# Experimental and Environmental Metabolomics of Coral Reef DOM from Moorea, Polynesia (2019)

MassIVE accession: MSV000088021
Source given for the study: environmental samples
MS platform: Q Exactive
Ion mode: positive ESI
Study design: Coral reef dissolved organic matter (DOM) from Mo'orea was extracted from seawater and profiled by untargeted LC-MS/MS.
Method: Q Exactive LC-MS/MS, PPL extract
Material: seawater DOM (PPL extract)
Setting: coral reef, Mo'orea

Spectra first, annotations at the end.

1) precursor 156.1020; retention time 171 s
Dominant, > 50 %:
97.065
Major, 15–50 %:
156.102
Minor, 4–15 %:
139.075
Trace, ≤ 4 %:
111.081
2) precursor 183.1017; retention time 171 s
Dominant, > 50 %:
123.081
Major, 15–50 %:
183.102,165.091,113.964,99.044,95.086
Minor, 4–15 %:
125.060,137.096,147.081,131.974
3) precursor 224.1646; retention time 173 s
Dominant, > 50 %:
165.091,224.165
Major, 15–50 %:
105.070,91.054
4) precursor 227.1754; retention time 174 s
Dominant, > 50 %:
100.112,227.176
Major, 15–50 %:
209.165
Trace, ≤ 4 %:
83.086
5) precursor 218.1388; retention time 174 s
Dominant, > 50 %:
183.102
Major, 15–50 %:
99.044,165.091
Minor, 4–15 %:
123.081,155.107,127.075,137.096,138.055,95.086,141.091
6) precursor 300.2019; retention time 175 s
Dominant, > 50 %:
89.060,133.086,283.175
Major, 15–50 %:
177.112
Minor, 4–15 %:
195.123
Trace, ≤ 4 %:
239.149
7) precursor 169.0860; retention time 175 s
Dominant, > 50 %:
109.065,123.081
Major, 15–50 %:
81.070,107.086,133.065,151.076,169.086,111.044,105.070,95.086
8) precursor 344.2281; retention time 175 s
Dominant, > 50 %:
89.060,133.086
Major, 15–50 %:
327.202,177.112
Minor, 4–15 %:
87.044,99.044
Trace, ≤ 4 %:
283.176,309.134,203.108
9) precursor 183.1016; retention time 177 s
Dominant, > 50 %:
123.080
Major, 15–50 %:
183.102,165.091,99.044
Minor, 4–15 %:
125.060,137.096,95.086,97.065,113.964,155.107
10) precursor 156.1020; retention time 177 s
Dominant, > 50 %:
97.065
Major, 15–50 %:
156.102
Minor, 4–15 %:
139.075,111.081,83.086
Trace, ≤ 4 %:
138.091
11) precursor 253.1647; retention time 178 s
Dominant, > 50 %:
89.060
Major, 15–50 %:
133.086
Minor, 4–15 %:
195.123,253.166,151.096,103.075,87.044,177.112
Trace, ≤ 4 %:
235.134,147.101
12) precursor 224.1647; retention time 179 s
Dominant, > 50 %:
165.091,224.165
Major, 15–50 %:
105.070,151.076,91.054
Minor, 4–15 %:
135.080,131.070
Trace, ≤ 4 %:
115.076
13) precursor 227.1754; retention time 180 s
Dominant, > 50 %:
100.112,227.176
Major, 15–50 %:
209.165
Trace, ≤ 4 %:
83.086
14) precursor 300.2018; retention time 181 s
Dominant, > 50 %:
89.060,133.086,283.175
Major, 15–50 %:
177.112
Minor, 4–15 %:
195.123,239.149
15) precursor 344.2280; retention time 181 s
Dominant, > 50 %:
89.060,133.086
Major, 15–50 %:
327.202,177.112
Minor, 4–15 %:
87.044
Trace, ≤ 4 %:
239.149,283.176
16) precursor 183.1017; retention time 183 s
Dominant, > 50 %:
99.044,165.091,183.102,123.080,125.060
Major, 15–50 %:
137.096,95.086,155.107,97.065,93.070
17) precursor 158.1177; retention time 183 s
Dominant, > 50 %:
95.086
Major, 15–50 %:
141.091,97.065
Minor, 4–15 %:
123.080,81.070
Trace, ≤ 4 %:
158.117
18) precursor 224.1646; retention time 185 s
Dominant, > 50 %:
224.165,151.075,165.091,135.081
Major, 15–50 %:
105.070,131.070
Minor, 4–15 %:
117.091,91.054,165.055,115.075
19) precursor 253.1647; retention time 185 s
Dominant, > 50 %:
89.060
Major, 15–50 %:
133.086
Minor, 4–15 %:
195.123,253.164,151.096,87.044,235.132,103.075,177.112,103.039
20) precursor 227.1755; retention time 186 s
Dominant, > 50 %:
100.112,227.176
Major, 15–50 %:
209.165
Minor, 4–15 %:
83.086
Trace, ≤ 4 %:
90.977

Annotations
1 (156.1020): Ion formula C8H14NO2+; adduct and structure open.
Annotated peaks: 97.065 = C6H9O+ (C2H5NO lost); 139.075 = C8H11O2+ (NH3 lost); 156.102 = C8H14NO2+ (precursor)
2 (183.1017): Ion formula C10H15O3+; adduct and structure open.
Annotated peaks: 95.086 = C7H11+ (C3H4O3 lost); 99.044 = C5H7O2+ (C5H8O lost); 123.081 = C8H11O+ (C2H4O2 lost); 125.060 = C7H9O2+ (C3H6O lost); 137.096 = C9H13O+ (CH2O2 lost); 147.081 = C10H11O+ (2 H2O lost); 165.091 = C10H13O2+ (H2O lost); 183.102 = C10H15O3+ (precursor)
3 (224.1646): Ion formula C13H22NO2+; adduct and structure open.
Annotated peaks: 91.054 = C7H7+; 105.070 = C8H9+; 165.091 = C10H13O2+ (C3H9N lost); 224.165 = C13H22NO2+ (precursor)
4 (227.1754): Ion formula C12H23N2O2+; adduct and structure open.
Annotated peaks: 100.112 = C6H14N+; 209.165 = C12H21N2O+ (H2O lost); 227.176 = C12H23N2O2+ (precursor)
5 (218.1388): Ion C10H20NO4+, likely [M+NH4]+ of C10H16O4; structure open.
Possible structures for C10H16O4 [M+NH4]+ (probability): 6,9-dioxo-decanoic acid, CC(=O)CCC(=O)CCCCC(=O)O, p=0.12; not listed, p=0.88
Annotated peaks: 95.086 = C7H11+; 99.044 = C5H7O2+; 123.081 = C8H11O+ (C2H9NO3 lost); 127.075 = C7H11O2+ (C3H9NO2 lost); 137.096 = C9H13O+ (CH7NO3 lost); 141.091 = C8H13O2+ (C2H7NO2 lost); 155.107 = C9H15O2+ (CH5NO2 lost); 165.091 = C10H13O2+ (2 H2O + NH3 lost); 183.102 = C10H15O3+ (H2O + NH3 lost)
6 (300.2019): Hexaethylene glycol, OCCOCCOCCOCCOCCOCCO; C12H26O7, [M+NH4]+. No standard was run.
Possible structures for C12H26O7 [M+NH4]+ (probability): Hexaethylene glycol, OCCOCCOCCOCCOCCOCCO, p=0.95; not listed, p=0.05
Annotated peaks: 89.060 = C4H9O2+; 133.086 = C6H13O3+; 195.123 = C8H19O5+; 283.175 = C12H27O7+ (NH3 lost)
7 (169.0860): Ion C9H13O3+, likely [M+H]+ of C9H12O3; structure open.
Possible structures for C9H12O3 [M+H]+ (probability): 3-methyl-2-(3-oxobutyl)-2H-furan-5-one, CC(=O)CCC1OC(=O)C=C1C, p=0.08; 3,5-dimethyl-5-(2-oxopropyl)furan-2-one, CC(=O)CC1(C)C=C(C)C(=O)O1, p=0.05; CC(=O)CCC1=C(C)COC1=O (in silico), p=0.04; not listed, p=0.83
Annotated peaks: 81.070 = C6H9+ (C3H4O3 lost); 95.086 = C7H11+ (C2H2O3 lost); 105.070 = C8H9+ (CH2O2 + H2O lost); 107.086 = C8H11+ (CH2O3 lost); 109.065 = C7H9O+ (C2H4O2 lost); 111.044 = C6H7O2+ (C3H6O lost); 123.081 = C8H11O+ (CH2O2 lost); 133.065 = C9H9O+ (2 H2O lost); 151.076 = C9H11O2+ (H2O lost); 169.086 = C9H13O3+ (precursor)
8 (344.2281): heptaethylene glycol, OCCOCCOCCOCCOCCOCCOCCO; C14H30O8, [M+NH4]+. No standard was run. Likely class: Organooxygen compounds.
Possible structures for C14H30O8 [M+NH4]+ (probability): heptaethylene glycol, OCCOCCOCCOCCOCCOCCOCCO, p=0.95; not listed, p=0.05
Annotated peaks: 87.044 = C4H7O2+; 89.060 = C4H9O2+; 99.044 = C5H7O2+; 133.086 = C6H13O3+; 177.112 = C8H17O4+; 327.202 = C14H31O8+ (NH3 lost)
9 (183.1016): Ion formula C10H15O3+; adduct and structure open.
Annotated peaks: 95.086 = C7H11+ (C3H4O3 lost); 97.065 = C6H9O+ (C4H6O2 lost); 99.044 = C5H7O2+ (C5H8O lost); 123.080 = C8H11O+ (C2H4O2 lost); 125.060 = C7H9O2+ (C3H6O lost); 137.096 = C9H13O+ (CH2O2 lost); 155.107 = C9H15O2+ (CO lost); 165.091 = C10H13O2+ (H2O lost); 183.102 = C10H15O3+ (precursor)
10 (156.1020): Ion formula C8H14NO2+; adduct and structure open.
Annotated peaks: 83.086 = C6H11+ (C2H3NO2 lost); 97.065 = C6H9O+ (C2H5NO lost); 111.081 = C7H11O+ (CH3NO lost); 139.075 = C8H11O2+ (NH3 lost); 156.102 = C8H14NO2+ (precursor)
11 (253.1647): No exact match. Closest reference: Tetraethyleneglycol monobutyl ether, CCCCOCCOCCOCCOCCO ([M+H]+ 251.1853), shifted by +1.9793 (+O -CH2). So [M+H]+ of C11H24O6. Treat the relationship as a lead only.
Annotated peaks: 87.044 = C4H7O2+; 89.060 = C4H9O2+; 103.075 = C5H11O2+; 133.086 = C6H13O3+; 147.101 = C7H15O3+; 151.096 = C6H15O4+; 177.112 = C8H17O4+ (C3H8O2 lost); 195.123 = C8H19O5+ (C3H6O lost); 253.166 = C11H25O6+ (precursor)
12 (224.1647): Ion formula C13H22NO2+; adduct and structure open.
Annotated peaks: 91.054 = C7H7+; 105.070 = C8H9+; 135.080 = C9H11O+ (C4H11NO lost); 151.076 = C9H11O2+ (C4H11N lost); 165.091 = C10H13O2+ (C3H9N lost); 224.165 = C13H22NO2+ (precursor)
13 (227.1754): Ion formula C12H23N2O2+; adduct and structure open.
Annotated peaks: 100.112 = C6H14N+; 209.165 = C12H21N2O+ (H2O lost); 227.176 = C12H23N2O2+ (precursor)
14 (300.2018): Hexaethylene glycol, OCCOCCOCCOCCOCCOCCO; C12H26O7, [M+NH4]+. No standard was run.
Possible structures for C12H26O7 [M+NH4]+ (probability): Hexaethylene glycol, OCCOCCOCCOCCOCCOCCO, p=0.95; not listed, p=0.05
Annotated peaks: 89.060 = C4H9O2+; 133.086 = C6H13O3+; 195.123 = C8H19O5+; 239.149 = C10H23O6+ (C2H7NO lost); 283.175 = C12H27O7+ (NH3 lost)
15 (344.2280): heptaethylene glycol, OCCOCCOCCOCCOCCOCCOCCO; C14H30O8, [M+NH4]+. No standard was run. Likely class: Organooxygen compounds.
Possible structures for C14H30O8 [M+NH4]+ (probability): heptaethylene glycol, OCCOCCOCCOCCOCCOCCOCCO, p=0.96; not listed, p=0.04
Annotated peaks: 87.044 = C4H7O2+; 89.060 = C4H9O2+; 133.086 = C6H13O3+; 177.112 = C8H17O4+; 327.202 = C14H31O8+ (NH3 lost)
16 (183.1017): Ion formula C10H15O3+; adduct and structure open.
Annotated peaks: 93.070 = C7H9+ (C3H6O3 lost); 95.086 = C7H11+ (C3H4O3 lost); 97.065 = C6H9O+ (C4H6O2 lost); 99.044 = C5H7O2+ (C5H8O lost); 123.080 = C8H11O+ (C2H4O2 lost); 125.060 = C7H9O2+ (C3H6O lost); 137.096 = C9H13O+ (CH2O2 lost); 155.107 = C9H15O2+ (CO lost); 165.091 = C10H13O2+ (H2O lost); 183.102 = C10H15O3+ (precursor)
17 (158.1177): Ion formula C8H16NO2+; adduct and structure open.
Annotated peaks: 81.070 = C6H9+ (C2H7NO2 lost); 95.086 = C7H11+ (CH5NO2 lost); 97.065 = C6H9O+ (C2H7NO lost); 123.080 = C8H11O+ (H2O + NH3 lost); 141.091 = C8H13O2+ (NH3 lost); 158.117 = C8H16NO2+ (precursor)
18 (224.1646): Ion formula C13H22NO2+; adduct and structure open.
Annotated peaks: 91.054 = C7H7+; 105.070 = C8H9+; 115.075 = C6H11O2+; 117.091 = C6H13O2+; 135.081 = C9H11O+ (C4H11NO lost); 151.075 = C9H11O2+ (C4H11N lost); 165.091 = C10H13O2+ (C3H9N lost); 224.165 = C13H22NO2+ (precursor)
19 (253.1647): Ion C11H25O6+, likely [M+H]+ of C11H24O6; structure open. Likely class: Organooxygen compounds.
Annotated peaks: 87.044 = C4H7O2+; 89.060 = C4H9O2+; 103.039 = C4H7O3+; 103.075 = C5H11O2+; 133.086 = C6H13O3+; 151.096 = C6H15O4+; 177.112 = C8H17O4+ (C3H8O2 lost); 195.123 = C8H19O5+ (C3H6O lost); 253.164 = C11H25O6+ (precursor)
20 (227.1755): Ion formula C12H23N2O2+; adduct and structure open.
Annotated peaks: 83.086 = C6H11+; 100.112 = C6H14N+; 209.165 = C12H21N2O+ (H2O lost); 227.176 = C12H23N2O2+ (precursor)
